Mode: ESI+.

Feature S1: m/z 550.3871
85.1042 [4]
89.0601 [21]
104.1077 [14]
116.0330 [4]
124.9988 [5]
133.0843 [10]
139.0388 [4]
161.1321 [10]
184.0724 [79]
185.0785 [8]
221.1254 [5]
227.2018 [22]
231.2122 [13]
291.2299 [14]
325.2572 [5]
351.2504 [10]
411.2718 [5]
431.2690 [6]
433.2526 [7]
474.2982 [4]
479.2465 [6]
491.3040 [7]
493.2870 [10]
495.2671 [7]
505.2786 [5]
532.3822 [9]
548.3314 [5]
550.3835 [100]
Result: Level 3: LPC 20:1 | C28H56NO7P | [M+H]+. Observed at 390 s.
Peak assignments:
  104.1077 = C5H14NO+
  139.0388 = C7H7O3+
  161.1321 = C12H17+
  184.0724 = C5H15NO4P+
  227.2018 = C14H27O2+
  231.2122 = C17H27+
  550.3835 = C28H57NO7P+ (precursor)

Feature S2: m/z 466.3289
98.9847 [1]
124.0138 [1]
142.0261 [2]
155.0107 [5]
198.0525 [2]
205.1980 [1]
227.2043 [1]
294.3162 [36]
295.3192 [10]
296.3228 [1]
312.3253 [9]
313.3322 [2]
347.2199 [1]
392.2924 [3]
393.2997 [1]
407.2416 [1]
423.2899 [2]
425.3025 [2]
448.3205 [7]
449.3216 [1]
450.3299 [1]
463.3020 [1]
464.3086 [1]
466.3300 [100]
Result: Composition C23H49NO6P+; not identified further. Likely class: Glycerophospholipids. Observed at 391 s.
Peak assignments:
  142.0261 = C2H9NO4P+
  155.0107 = C3H8O5P+
  198.0525 = C5H13NO5P+
  294.3162 = C20H40N+
  312.3253 = C20H42NO+
  392.2924 = C20H43NO4P+ loss of C3H6O2
  423.2899 = C21H44O6P+ loss of C2H5N
  425.3025 = C21H46O6P+ loss of C2H3N
  448.3205 = C23H47NO5P+ loss of H2O
  466.3300 = C23H49NO6P+ (precursor)

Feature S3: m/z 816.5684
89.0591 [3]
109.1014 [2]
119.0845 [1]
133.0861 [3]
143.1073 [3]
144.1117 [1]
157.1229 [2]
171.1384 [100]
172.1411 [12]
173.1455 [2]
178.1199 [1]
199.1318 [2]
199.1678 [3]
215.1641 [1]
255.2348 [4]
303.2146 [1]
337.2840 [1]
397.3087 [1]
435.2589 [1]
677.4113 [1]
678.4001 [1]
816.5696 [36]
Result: C40H82NO15+; most likely C40H78O15 as [M+NH4]+. No structure assigned. Observed at 419 s.
Peak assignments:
  171.1384 = C10H19O2+
  816.5696 = C40H82NO15+ (precursor)
Possible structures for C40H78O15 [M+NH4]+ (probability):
  CCCCCCCC(=O)OCCOCCOCCOCCOCCOCCOCCOCCOCCOCCOCCOCCOC(=O)CCCCCCC (0.43)
  CCCCCCCCCC(=O)OCCOCCOCCOCCOCCOCCOCCOCCOCCOCCOCCOCCOC(=O)CCCCC (0.12)
  CCCCC(CC)C(=O)OCCOCCOCCOCCOCCOCCOCCOCCOCCOCCOCCOCCOC(=O)C(CC)CCCC (0.11)
  CCCCCCCC(=O)OCCOCCOCCOCCOCCOCCOCCOCCOCCOCCOCCOCCOC(=O)C(CC)CCCC (0.09)
  something else (0.25)

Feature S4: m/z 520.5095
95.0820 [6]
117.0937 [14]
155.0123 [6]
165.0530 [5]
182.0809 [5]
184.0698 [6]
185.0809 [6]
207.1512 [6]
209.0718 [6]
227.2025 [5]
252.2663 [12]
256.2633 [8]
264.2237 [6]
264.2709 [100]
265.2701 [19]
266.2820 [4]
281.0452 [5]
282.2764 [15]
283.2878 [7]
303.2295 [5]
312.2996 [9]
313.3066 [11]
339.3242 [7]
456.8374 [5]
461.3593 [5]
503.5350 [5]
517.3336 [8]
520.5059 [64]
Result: Fragments are those of a ceramide. Mass fits Cer 18:1;O2/16:0, C34H67NO3, as [M+H-H2O]+. Double-bond positions are not determined. Observed at 517 s.
Peak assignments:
  256.2633 = C16H34NO+
  339.3242 = C22H43O2+
  520.5059 = C34H66NO2+ (precursor)

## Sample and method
Sample origin: Homo sapiens
Acquired on: maXis impact HD
Preparation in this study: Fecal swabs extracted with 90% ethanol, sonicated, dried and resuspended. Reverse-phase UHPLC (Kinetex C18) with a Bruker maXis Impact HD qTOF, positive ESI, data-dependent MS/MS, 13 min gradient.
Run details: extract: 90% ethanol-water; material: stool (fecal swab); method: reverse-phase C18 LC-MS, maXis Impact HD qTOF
Project: American Gut Phase 1 - Metabolomics
Accession: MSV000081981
